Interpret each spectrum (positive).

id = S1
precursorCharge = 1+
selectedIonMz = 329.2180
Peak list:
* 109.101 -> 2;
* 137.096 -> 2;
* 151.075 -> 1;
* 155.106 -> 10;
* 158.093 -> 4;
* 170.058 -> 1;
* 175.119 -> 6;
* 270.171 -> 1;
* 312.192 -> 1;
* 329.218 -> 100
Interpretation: Ion C15H29N4O4+, likely [M+H]+ of C15H28N4O4; structure open. RT 2.7 min.
Peak formulas, by exact mass: 109.101 C8H13+ | 137.096 C9H13O+ | 151.075 C9H11O2+ | 155.106 C9H15O2+ | 158.093 C6H12N3O2+ | 175.119 C6H15N4O2+ | 312.192 C15H26N3O4+ (loss of NH3) | 329.218 C15H29N4O4+ (precursor)

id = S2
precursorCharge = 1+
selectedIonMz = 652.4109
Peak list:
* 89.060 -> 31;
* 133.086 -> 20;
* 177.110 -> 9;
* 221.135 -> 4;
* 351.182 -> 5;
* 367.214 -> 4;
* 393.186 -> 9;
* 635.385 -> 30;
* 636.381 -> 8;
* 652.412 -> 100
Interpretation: The ion is C28H62NO15+. Likely class: Organooxygen compounds. RT 2.8 min.
Peak formulas, by exact mass: 89.060 C4H9O2+ | 133.086 C6H13O3+ | 351.182 C22H25NO3+• | 635.385 C28H59O15+ (loss of NH3) | 636.381 C27H58NO15+ (loss of CH4) | 652.412 C28H62NO15+ (precursor)

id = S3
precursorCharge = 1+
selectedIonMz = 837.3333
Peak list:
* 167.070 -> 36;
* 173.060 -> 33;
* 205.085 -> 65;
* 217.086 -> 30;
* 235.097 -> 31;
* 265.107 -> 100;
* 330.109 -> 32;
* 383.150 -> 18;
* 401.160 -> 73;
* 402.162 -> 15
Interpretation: The ion is C44H53O16+. RT 2.9 min.
Peak formulas, by exact mass: 167.070 C9H11O3+ | 173.060 C11H9O2+ | 205.085 C12H13O3+ | 217.086 C13H13O3+ | 235.097 C13H15O4+ | 265.107 C14H17O5+ | 330.109 C18H18O6+• | 383.150 C22H23O6+ | 401.160 C22H25O7+

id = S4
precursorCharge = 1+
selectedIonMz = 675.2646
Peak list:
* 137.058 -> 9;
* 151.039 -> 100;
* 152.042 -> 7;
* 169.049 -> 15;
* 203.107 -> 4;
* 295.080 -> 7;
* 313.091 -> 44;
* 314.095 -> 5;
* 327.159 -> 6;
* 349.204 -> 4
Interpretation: Ion C34H43O14+, likely [M+H]+ of C34H42O14; structure open. Likely class: Lignan glycosides. RT 3.4 min.
Ranked candidates for C34H42O14 [M+H]+: COc1cc(CC(CO)C(CO)Cc2ccc(OC3OC(COC(=O)c4ccc(O)c(OC)c4)C(O)C(O)C3O)c(OC)c2)ccc1O: 44% | not listed: 56%
Peak formulas, by exact mass: 151.039 C8H7O3+ | 169.049 C8H9O4+ | 295.080 C14H15O7+ | 313.091 C14H17O8+ | 327.159 C20H23O4+

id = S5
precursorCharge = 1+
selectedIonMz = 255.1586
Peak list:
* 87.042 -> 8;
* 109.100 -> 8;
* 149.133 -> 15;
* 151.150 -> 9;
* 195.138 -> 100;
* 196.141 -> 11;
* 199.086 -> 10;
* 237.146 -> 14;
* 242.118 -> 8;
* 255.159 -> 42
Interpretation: The ion is C14H23O4+. RT 4.3 min.
Peak formulas, by exact mass: 149.133 C11H17+ | 195.138 C12H19O2+ (loss of C2H4O2) | 255.159 C14H23O4+ (precursor)

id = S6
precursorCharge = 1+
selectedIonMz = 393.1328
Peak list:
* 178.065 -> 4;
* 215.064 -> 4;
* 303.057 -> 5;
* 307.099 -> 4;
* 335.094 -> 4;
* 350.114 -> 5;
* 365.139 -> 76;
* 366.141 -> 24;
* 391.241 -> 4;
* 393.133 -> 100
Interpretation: The ion is C23H21O6+. RT 4.9 min.
Ranked candidates for C23H22O7 [M+H-H2O]+: Tephrosin, COc1cc2c(cc1OC)C1(O)C(=O)c3ccc4c(c3OC1CO2)C=CC(C)(C)O4: 7% | Sarcolobine, COc1cc2c(cc1OC)C1(O)C(=O)c3ccc4c(c3OC1CO2)C1C(O4)C1(C)C: 4% | COc1cc2c(cc1OC)C1(O)C(=O)c3ccc4oc(C(C)C)cc4c3OC1CO2: 3% | not listed: 86%
Peak formulas, by exact mass: 365.139 C22H21O5+ (loss of CO) | 393.133 C23H21O6+ (precursor)

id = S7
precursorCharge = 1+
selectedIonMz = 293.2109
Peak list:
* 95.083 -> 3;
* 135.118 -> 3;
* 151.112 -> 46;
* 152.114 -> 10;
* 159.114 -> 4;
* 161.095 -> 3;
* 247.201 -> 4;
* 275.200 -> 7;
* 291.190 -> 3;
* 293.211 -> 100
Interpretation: The ion is C18H29O3+. RT 5.4 min.
Ranked candidates for C18H28O3 [M+H]+: Mueggelone, CCC=CCC1OC1C=CC1CCCCCCCC(=O)O1: 20% | 12,13(S)-EOTrE, CCC=CCC1OC1=CC=CCCCCCCCC(=O)O: 7% | C=C(C)C1OOC2(OC1C(C)C)C1CC3CC(C1)CC2C3: 4% | not listed: 69%
Peak formulas, by exact mass: 151.112 C10H15O+ | 161.095 C11H13O+ | 275.200 C18H27O2+ (loss of H2O) | 293.211 C18H29O3+ (precursor)

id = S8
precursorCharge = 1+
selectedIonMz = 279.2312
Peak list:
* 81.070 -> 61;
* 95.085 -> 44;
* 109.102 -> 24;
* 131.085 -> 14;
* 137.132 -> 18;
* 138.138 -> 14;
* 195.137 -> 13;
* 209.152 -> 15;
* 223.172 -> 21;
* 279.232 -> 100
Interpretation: The ion is C18H31O2+. RT 5.7 min.
Peak formulas, by exact mass: 81.070 C6H9+ | 95.085 C7H11+ | 109.102 C8H13+ | 131.085 C10H11+ | 137.132 C10H17+ | 195.137 C12H19O2+ (loss of C6H12) | 209.152 C13H21O2+ (loss of C5H10) | 279.232 C18H31O2+ (precursor)

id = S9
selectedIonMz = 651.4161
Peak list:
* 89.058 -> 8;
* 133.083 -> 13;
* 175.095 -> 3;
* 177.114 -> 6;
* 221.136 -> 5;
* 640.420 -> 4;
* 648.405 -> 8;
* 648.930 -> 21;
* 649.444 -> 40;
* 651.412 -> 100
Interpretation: Unknown. RT 6.2 min.

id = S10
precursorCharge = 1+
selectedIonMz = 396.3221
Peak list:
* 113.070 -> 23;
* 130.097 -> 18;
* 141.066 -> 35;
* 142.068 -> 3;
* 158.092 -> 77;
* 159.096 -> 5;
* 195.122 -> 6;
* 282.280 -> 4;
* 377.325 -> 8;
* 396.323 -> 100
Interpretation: Tentative composition C22H42N3O3+. Likely class: Carboxylic acids and derivatives. RT 6.6 min.
Peak formulas, by exact mass: 113.070 C5H9N2O+ | 130.097 C5H12N3O+ | 141.066 C6H9N2O2+ | 158.092 C6H12N3O2+ | 396.323 C22H42N3O3+ (precursor)

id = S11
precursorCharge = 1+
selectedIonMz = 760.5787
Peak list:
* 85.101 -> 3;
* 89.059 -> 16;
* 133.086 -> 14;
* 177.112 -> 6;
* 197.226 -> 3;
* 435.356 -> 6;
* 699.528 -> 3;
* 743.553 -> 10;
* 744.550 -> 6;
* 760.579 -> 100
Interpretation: The ion is C38H82NO13+. Likely class: Organooxygen compounds. RT 7.0 min.
Peak formulas, by exact mass: 85.101 C6H13+ | 89.059 C4H9O2+ | 133.086 C6H13O3+ | 177.112 C8H17O4+ | 197.226 C14H29+ | 743.553 C38H79O13+ (loss of NH3) | 760.579 C38H82NO13+ (precursor)

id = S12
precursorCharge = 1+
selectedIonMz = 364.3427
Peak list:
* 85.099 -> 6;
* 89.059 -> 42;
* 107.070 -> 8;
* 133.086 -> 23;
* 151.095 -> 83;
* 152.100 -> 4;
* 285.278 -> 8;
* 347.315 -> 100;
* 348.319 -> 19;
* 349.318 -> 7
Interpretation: Ion C20H46NO4+, likely [M+NH4]+ of C20H42O4; structure open. RT 7.2 min.
Ranked candidates for C20H42O4 [M+NH4]+: 2-[2-(2-tetradecoxyethoxy)ethoxy]ethanol, CCCCCCCCCCCCCCOCCOCCOCCO: 47% | not listed: 53%
Peak formulas, by exact mass: 107.070 C4H11O3+ | 151.095 C6H15O4+ | 285.278 C18H37O2+ (loss of C2H9NO2) | 347.315 C20H43O4+ (loss of NH3)

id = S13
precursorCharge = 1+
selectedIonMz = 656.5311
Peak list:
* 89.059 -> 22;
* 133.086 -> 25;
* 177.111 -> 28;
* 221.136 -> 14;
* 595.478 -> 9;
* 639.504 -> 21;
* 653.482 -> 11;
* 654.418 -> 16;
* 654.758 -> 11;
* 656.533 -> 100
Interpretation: The ion is C34H74NO10+. Likely class: Organooxygen compounds. RT 7.7 min.
Peak formulas, by exact mass: 595.478 C32H67O9+ (loss of C2H7NO) | 639.504 C34H71O10+ (loss of NH3) | 656.533 C34H74NO10+ (precursor)
